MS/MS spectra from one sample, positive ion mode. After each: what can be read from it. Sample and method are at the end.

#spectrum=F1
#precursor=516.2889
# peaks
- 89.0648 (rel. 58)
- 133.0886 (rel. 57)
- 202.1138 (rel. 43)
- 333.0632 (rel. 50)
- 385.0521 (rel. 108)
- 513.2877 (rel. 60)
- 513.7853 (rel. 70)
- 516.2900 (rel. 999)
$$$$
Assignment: No confident match or formula. tR 3.9 min.

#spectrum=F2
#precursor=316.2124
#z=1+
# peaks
- 70.0659 (rel. 56) <C4H8N+>
- 81.0703 (rel. 112) <C6H9+>
- 84.0827 (rel. 142)
- 102.0915 (rel. 999) <C5H12NO+>
- 103.0922 (rel. 73)
- 105.0335 (rel. 39)
- 115.0400 (rel. 164) <C5H7O3+>
- 123.1179 (rel. 393) <C9H15+>
- 124.1181 (rel. 30)
- 128.1076 (rel. 163) <C7H14NO+>
- 149.0589 (rel. 104)
- 184.1681 (rel. 55)
- 316.2138 (rel. 214) <C16H30NO5+ (precursor)>
$$$$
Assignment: Ion C16H30NO5+, likely [M+H]+ of C16H29NO5; structure open. Class: Fatty Acyls. tR 2.3 min.
Possible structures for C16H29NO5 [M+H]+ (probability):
- COC(=O)CCC(=O)OCCN1C(C)(C)CC(O)CC1(C)C, p=0.11
- CC1(C)CC(OC(=O)CCCC(=O)O)CC(C)(C)N1CCO (in silico), p=0.03
- COC(=O)CCC(=O)OC1CC(C)(C)N(CCO)C(C)(C)C1 (in silico), p=0.03
- not listed, p=0.83

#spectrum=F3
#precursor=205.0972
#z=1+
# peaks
- 115.0546 (rel. 163) <C9H7+ (C2H6N2O2 lost)>
- 116.0591 (rel. 59)
- 117.0575 (rel. 146) <C8H7N+•>
- 118.0652 (rel. 892) <C8H8N+ (C3H5NO2 lost)>
- 119.0666 (rel. 43)
- 130.0651 (rel. 203) <C9H8N+ indolylmethyl (quinolinium)>
- 132.0807 (rel. 259) <C9H10N+ (C2H3NO2 lost)>
- 142.0665 (rel. 203)
- 143.0728 (rel. 383) <C10H9N+•>
- 144.0430 (rel. 49)
- 144.0803 (rel. 579) <C10H10N+ (CH3NO2 lost)>
- 145.0857 (rel. 40)
- 146.0607 (rel. 999) <C9H8NO+ (C2H5NO lost)>
- 147.0630 (rel. 68)
- 155.0619 (rel. 47)
- 159.0911 (rel. 128) <C10H11N2+ tryptophan immonium>
- 160.0784 (rel. 46)
- 170.0602 (rel. 253) <C11H8NO+ (H2O + NH3 lost)>
- 188.0716 (rel. 110) <C11H10NO2+ (NH3 lost)>
$$$$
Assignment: Putatively Tryptophan (C11H12N2O2, [M+H]+): NC(Cc1c[nH]c2ccccc12)C(=O)O. (Organoheterocyclic compounds > Indoles and derivatives). tR 0.8 min.

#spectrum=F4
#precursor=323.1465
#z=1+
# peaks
- 107.0852 (rel. 40) <C8H11+>
- 209.1516 (rel. 209) <C11H22NaO2+>
- 251.1256 (rel. 405) <C12H20NaO4+ (C3H4O2 lost)>
- 323.1470 (rel. 999) <C15H24NaO6+ (precursor)>
$$$$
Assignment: Ion formula C15H24NaO6+; adduct and structure open. tR 5.5 min.

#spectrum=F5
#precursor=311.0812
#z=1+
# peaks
- 92.0497 (rel. 185) <C6H6N+>
- 93.0545 (rel. 20)
- 108.0444 (rel. 325) <C6H6NO+>
- 109.0480 (rel. 20)
- 127.0497 (rel. 29)
- 141.0536 (rel. 33)
- 154.0623 (rel. 105) <C6H8N3O2+>
- 155.0693 (rel. 72)
- 156.0118 (rel. 403) <C6H6NO2S+>
- 156.0772 (rel. 999) <C6H10N3O2+>
- 157.0149 (rel. 31)
- 157.0795 (rel. 64)
- 173.0584 (rel. 53)
- 218.0237 (rel. 89) <C6H8N3O4S+ (C6H7N lost)>
- 230.0799 (rel. 44)
- 245.1032 (rel. 124) <C12H13N4O2+ (H2O2S lost)>
- 311.0814 (rel. 197) <C12H15N4O4S+ (precursor)>
$$$$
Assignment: Ion formula C12H15N4O4S+; adduct and structure open. Class: Benzene and substituted derivatives. tR 3.8 min.

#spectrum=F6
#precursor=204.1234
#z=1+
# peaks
- 84.0802 (rel. 92) <C5H10N+>
- 85.0286 (rel. 999) <C4H5O2+>
- 85.0658 (rel. 57) <C5H9O+>
- 102.0912 (rel. 201) <C5H12NO+>
- 103.0961 (rel. 28)
- 129.0795 (rel. 40)
- 144.1023 (rel. 112) <C7H14NO2+ (C2H4O2 lost)>
- 145.0495 (rel. 27)
- 202.1805 (rel. 62)
- 204.1239 (rel. 57) <C9H18NO4+ (precursor)>
$$$$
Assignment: Ion formula C9H18NO4+; adduct and structure open. tR 0.3 min.

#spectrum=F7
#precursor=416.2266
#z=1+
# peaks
- 81.0701 (rel. 40)
- 99.0448 (rel. 86) <C5H7O2+>
- 102.0912 (rel. 58) <C5H12NO+>
- 115.0407 (rel. 117)
- 120.0822 (rel. 52)
- 123.1177 (rel. 277) <C9H15+>
- 145.0510 (rel. 272)
- 159.0650 (rel. 302) <C7H11O4+>
- 162.0749 (rel. 41)
- 202.1075 (rel. 999) <C9H16NO4+>
- 203.1134 (rel. 56)
- 216.1227 (rel. 708) <C10H18NO4+>
- 217.1295 (rel. 139)
- 242.1391 (rel. 73) <C12H20NO4+>
- 331.2169 (rel. 52)
- 416.2281 (rel. 166) <C20H34NO8+ (precursor)>
$$$$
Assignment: Ion C20H34NO8+, likely [M+H]+ of C20H33NO8; structure open. tR 2.9 min.
Possible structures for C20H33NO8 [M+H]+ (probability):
- COC(=O)CCC(=O)OCCN1C(C)(C)CC(OC(=O)CCC(=O)O)CC1(C)C (in silico), p=0.17
- not listed, p=0.83

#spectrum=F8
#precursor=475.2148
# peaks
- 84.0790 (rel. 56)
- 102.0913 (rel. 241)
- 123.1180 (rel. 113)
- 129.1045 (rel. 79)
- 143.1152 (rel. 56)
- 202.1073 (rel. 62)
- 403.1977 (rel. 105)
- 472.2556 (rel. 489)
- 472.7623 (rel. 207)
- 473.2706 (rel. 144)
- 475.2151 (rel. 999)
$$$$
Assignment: Not annotated. tR 3.8 min.

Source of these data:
Source: Mus musculus
Instrument: impact
Preparation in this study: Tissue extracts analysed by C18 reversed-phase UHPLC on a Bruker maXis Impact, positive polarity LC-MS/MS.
Sample: method: C18 RP-UHPLC positive maXis Impact; material: uterus; treatment: Candida colonization
Keywords: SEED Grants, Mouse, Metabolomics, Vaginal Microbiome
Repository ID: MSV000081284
